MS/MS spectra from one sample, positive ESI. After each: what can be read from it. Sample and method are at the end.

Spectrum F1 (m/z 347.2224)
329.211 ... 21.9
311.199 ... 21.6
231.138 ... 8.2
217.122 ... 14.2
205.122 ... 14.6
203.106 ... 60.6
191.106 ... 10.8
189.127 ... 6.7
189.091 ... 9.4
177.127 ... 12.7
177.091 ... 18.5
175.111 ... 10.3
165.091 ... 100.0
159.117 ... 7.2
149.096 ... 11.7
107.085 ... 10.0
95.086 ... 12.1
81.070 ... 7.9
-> The ion is C21H31O4+. (p = 1.00).

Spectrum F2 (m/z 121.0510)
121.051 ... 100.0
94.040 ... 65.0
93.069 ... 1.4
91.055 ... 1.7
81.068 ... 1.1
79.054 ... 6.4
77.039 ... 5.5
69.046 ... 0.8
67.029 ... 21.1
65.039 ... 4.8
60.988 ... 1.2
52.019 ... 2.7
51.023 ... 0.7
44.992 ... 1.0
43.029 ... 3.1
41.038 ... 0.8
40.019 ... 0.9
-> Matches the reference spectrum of Purine. Formula C5H4N4, ion [M+H]+, structure c1ncnc2[nH]cnc12. Class: Organoheterocyclic compounds / Imidazopyrimidines.

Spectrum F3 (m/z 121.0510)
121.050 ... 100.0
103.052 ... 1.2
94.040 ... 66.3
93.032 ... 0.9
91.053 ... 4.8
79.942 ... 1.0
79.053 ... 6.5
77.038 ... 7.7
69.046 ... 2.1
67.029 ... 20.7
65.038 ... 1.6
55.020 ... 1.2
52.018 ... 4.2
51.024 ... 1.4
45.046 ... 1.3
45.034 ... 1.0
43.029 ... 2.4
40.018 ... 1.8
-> C5H4N4, seen as [M+H]+. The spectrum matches Purine, c1ncc2nc[nH]c2n1 (MSI level 2). Class: Imidazopyrimidines.

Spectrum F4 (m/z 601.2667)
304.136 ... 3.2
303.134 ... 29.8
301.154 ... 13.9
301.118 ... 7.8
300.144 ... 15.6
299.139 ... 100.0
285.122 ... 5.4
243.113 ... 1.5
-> The ion is C33H37N4O7+. Likely class: Tetrapyrroles and derivatives. (p = 0.95).

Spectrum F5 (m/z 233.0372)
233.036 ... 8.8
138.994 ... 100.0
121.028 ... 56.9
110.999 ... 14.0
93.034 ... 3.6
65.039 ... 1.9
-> Likely formula C13H9ClO2 ([M+H]+, ion C13H10ClO2+). Likely class: Benzene and substituted derivatives. (p = 0.99).
Candidates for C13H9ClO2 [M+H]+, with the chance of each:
4-Chloro-4'-hydroxybenzophenone, O=C(c1ccc(O)cc1)c1ccc(Cl)cc1 0.07
(4-chlorophenyl)-(2-hydroxyphenyl)methanone, O=C(c1ccc(Cl)cc1)c1ccccc1O 0.04
something else 0.89

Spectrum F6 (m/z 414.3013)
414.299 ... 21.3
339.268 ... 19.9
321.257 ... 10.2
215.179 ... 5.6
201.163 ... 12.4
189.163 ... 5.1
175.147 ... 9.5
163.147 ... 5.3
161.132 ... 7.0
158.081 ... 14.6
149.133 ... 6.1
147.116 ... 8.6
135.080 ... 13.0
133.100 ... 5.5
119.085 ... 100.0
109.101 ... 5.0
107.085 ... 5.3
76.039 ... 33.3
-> The ion is C26H40NO3+. Likely class: Steroids and steroid derivatives. (p = 1.00).

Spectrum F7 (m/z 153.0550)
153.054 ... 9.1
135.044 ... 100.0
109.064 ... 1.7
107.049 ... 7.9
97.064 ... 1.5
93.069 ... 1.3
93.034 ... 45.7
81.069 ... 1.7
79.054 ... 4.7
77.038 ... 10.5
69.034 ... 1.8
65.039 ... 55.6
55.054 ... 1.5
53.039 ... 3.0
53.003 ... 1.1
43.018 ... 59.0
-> The ion is C8H9O3+. (p = 1.00).

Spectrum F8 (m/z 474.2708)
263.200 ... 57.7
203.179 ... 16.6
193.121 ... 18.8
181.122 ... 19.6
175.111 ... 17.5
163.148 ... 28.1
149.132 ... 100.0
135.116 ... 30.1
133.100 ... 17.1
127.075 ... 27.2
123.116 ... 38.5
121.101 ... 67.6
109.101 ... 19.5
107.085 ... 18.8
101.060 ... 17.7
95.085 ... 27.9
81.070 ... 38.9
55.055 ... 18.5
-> Likely formula C23H36O9 ([M+NH4]+, ion C23H40NO9+). (p = 0.93).

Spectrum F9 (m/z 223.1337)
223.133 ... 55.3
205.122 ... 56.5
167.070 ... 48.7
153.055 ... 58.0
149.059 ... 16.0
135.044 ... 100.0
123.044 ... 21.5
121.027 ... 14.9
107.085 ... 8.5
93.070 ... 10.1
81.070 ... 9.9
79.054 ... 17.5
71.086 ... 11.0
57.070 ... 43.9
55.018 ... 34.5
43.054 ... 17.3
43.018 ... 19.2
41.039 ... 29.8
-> The ion is C13H19O3+. (p = 0.99).

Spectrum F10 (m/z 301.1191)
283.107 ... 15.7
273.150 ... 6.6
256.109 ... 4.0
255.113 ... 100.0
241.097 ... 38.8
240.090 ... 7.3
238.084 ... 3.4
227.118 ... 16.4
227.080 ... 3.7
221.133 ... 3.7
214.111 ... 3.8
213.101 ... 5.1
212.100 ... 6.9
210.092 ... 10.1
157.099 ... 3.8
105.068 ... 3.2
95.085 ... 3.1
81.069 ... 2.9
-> Likely formula C16H16N2O4 ([M+H]+, ion C16H17N2O4+). (p = 0.81).
Candidates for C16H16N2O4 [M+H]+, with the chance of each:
C=CC1=C(C)C(=CC2=C(C)C(=CCC(=O)O)C(=O)N2)NC1=O (in silico) 0.05
C=CC1=C(C)C(=O)NC1=CC1=C(C)C(=CCC(=O)O)C(=O)N1 (in silico) 0.05
something else 0.90

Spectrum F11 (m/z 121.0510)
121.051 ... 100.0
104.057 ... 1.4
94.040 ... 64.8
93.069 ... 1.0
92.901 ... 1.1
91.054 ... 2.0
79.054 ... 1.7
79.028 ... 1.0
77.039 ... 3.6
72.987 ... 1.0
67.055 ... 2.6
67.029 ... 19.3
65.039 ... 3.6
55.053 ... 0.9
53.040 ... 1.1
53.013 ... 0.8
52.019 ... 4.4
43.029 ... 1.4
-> [M+H]+ of Purine (C5H4N4); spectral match. c1ncc2nc[nH]c2n1. Class: Organoheterocyclic compounds / Imidazopyrimidines.

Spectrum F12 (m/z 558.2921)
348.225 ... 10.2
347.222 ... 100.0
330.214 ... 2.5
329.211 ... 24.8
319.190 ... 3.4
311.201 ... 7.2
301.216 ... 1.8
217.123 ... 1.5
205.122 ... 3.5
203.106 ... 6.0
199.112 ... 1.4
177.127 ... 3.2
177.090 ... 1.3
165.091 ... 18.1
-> Likely formula C27H40O11 ([M+NH4]+, ion C27H44NO11+). (p = 0.96).

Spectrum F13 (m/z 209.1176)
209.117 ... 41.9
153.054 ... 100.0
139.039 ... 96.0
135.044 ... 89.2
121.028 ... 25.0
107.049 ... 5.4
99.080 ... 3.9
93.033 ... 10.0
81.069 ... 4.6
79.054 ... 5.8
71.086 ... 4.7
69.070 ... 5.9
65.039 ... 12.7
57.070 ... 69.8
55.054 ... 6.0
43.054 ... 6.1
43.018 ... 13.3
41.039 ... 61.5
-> The ion is C12H17O3+. (p = 0.99).

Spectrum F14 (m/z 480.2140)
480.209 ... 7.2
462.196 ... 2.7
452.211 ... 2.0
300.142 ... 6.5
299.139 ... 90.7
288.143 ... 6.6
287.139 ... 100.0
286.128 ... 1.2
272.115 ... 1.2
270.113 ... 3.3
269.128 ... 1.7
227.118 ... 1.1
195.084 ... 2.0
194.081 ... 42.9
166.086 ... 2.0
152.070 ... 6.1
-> Likely formula C26H29N3O6 ([M+H]+, ion C26H30N3O6+). Likely class: Tetrapyrroles and derivatives. (p = 0.95).
Candidates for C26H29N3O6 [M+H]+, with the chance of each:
C=CC1=C(C)C(=Cc2[nH]c(Cc3[nH]c(C=O)c(C)c3CCC(=O)O)c(CCC(=O)O)c2C)NC1=O 0.22
C=CC1=C(C)C(=O)NC1=Cc1[nH]c(Cc2[nH]c(C=O)c(C)c2CCC(=O)O)c(CCC(=O)O)c1C 0.18
something else 0.60

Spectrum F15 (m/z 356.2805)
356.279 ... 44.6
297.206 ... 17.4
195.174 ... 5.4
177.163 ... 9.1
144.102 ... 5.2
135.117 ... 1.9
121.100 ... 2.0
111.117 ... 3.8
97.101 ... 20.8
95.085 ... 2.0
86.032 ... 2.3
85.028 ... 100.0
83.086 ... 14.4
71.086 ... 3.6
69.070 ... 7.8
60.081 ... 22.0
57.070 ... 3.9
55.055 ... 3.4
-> acylcarnitine; CAR 13:1; C20H37NO4; [M+H]+. The chain is known only by its carbons and double bonds.

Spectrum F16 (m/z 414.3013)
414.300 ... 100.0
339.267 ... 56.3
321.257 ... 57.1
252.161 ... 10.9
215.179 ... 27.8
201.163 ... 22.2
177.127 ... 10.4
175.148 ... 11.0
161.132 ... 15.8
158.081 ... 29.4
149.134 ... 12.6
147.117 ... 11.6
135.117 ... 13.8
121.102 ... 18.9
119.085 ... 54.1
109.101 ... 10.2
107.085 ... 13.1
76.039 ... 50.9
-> The ion is C26H40NO3+. Likely class: Steroids and steroid derivatives. (p = 1.00).

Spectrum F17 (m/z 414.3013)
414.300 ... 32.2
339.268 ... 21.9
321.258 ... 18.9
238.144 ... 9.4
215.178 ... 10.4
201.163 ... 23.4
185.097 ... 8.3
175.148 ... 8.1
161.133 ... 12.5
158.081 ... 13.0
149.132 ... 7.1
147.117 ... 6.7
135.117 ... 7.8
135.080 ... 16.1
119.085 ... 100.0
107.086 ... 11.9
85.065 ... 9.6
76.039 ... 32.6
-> Putatively Glycoursodeoxycholic acid (C26H43NO5, [M+H-2H2O]+): CC(CCC(=O)NCC(=O)O)C1CCC2C3C(O)CC4CC(O)CCC4(C)C3CCC12C. Compound class: Lipids and lipid-like molecules / Steroids and steroid derivatives.

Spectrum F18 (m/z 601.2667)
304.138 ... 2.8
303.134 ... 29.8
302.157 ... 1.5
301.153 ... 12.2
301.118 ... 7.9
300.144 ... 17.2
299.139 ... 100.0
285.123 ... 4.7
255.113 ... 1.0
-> The ion is C33H37N4O7+. Likely class: Tetrapyrroles and derivatives. (p = 0.95).

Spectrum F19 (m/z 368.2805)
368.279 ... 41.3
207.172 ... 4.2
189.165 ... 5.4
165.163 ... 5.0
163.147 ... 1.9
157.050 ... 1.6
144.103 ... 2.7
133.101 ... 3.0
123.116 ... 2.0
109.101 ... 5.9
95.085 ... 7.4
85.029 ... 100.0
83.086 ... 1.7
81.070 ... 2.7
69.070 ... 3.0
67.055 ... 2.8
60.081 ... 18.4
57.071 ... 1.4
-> CAR 14:2, C21H37NO4, [M+H]+; acylcarnitine by its class-specific fragments.

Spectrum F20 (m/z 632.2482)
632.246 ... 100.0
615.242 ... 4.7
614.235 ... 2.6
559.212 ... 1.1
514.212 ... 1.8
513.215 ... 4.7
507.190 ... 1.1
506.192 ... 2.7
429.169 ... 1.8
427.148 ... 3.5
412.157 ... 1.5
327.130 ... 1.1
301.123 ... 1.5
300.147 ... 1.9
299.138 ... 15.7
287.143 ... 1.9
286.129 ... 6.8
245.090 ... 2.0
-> Formula only (level 4): C28H34FN7O9, [M+H]+.

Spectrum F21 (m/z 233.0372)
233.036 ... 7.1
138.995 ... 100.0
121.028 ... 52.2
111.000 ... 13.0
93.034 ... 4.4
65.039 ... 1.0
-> Likely formula C13H9ClO2 ([M+H]+, ion C13H10ClO2+). Likely class: Benzene and substituted derivatives. (p = 0.99).
Candidates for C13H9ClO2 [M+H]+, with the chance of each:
4-Chloro-4'-hydroxybenzophenone, O=C(c1ccc(O)cc1)c1ccc(Cl)cc1 0.07
(4-chlorophenyl)-(2-hydroxyphenyl)methanone, O=C(c1ccc(Cl)cc1)c1ccccc1O 0.04
something else 0.89

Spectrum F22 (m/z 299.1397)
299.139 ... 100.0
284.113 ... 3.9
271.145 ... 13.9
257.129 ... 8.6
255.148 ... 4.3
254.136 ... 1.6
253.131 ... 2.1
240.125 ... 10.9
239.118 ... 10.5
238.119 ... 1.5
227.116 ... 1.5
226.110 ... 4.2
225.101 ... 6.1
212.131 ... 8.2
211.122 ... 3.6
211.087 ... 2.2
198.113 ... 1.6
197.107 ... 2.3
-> The ion is best explained as C17H19N2O3+. Possibly an in-source product of F18.

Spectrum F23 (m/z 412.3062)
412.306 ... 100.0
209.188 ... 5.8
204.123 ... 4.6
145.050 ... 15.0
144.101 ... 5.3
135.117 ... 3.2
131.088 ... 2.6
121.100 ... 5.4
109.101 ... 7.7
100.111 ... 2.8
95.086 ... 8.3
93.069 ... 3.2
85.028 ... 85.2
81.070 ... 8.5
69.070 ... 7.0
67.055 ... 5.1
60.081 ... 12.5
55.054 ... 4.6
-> CAR 16:2;O, C23H41NO5, [M+H]+; acylcarnitine by its class-specific fragments.

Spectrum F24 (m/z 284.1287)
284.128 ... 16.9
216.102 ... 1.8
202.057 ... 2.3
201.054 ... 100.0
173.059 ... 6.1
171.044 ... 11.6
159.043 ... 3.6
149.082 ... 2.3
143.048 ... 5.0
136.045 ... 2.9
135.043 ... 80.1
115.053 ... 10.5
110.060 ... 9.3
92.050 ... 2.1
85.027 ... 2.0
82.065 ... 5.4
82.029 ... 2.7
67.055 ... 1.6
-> The ion is C17H18NO3+. Likely class: Benzodioxoles. (p = 1.00).

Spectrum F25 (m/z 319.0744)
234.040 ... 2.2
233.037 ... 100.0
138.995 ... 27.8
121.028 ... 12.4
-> Best structure, with high confidence: Fenofibric acid, CC(C)(Oc1ccc(C(=O)c2ccc(Cl)cc2)cc1)C(=O)O (C17H15ClO4, [M+H]+). Likely class: Benzene and substituted derivatives. (p = 0.97).
Candidates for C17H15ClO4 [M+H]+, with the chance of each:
Fenofibric acid, CC(C)(Oc1ccc(C(=O)c2ccc(Cl)cc2)cc1)C(=O)O 0.97
something else 0.03

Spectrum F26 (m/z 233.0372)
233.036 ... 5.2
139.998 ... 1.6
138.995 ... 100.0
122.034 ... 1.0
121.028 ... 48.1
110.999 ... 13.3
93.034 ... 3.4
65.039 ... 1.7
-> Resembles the [M+H]+ spectrum of 4-Hydroxybenzophenone (O=C(c1ccccc1)c1ccc(O)cc1, m/z 199.0754); the precursor differs by +Cl -H. 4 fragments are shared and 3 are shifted. Formula C13H9ClO2, [M+H]+. Most simply a chlorinated form, position undetermined. The link is tentative. May be an in-source fragment of F25.

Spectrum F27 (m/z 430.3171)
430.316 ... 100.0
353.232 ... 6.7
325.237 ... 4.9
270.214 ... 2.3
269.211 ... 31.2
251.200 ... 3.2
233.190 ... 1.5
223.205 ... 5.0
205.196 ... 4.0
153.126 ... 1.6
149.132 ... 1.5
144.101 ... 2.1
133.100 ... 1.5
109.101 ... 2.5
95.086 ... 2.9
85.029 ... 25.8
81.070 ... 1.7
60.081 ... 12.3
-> CAR 16:1;O2, C23H43NO6, [M+H]+; acylcarnitine by its class-specific fragments.

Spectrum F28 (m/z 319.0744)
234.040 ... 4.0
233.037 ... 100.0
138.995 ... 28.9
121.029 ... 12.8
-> Best structure, with high confidence: Fenofibric acid, CC(C)(Oc1ccc(C(=O)c2ccc(Cl)cc2)cc1)C(=O)O (C17H15ClO4, [M+H]+). Likely class: Benzene and substituted derivatives. (p = 0.97).
Candidates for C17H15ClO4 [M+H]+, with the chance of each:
Fenofibric acid, CC(C)(Oc1ccc(C(=O)c2ccc(Cl)cc2)cc1)C(=O)O 0.97
something else 0.03

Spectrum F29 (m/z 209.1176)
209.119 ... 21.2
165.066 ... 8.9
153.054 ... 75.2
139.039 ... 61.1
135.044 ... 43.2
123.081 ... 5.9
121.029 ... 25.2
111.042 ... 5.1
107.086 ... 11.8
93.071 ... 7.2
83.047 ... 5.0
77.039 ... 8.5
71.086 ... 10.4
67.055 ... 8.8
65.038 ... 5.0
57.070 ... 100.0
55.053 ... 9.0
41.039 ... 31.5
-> The ion is C12H17O3+. (p = 0.99).

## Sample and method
Source: Homo sapiens
Instrument: 6545 Q-TOF LC/MS
Study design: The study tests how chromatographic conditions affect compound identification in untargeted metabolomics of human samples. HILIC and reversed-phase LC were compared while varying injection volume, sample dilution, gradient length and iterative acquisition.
This injection: dose: 25 uL injection
Title: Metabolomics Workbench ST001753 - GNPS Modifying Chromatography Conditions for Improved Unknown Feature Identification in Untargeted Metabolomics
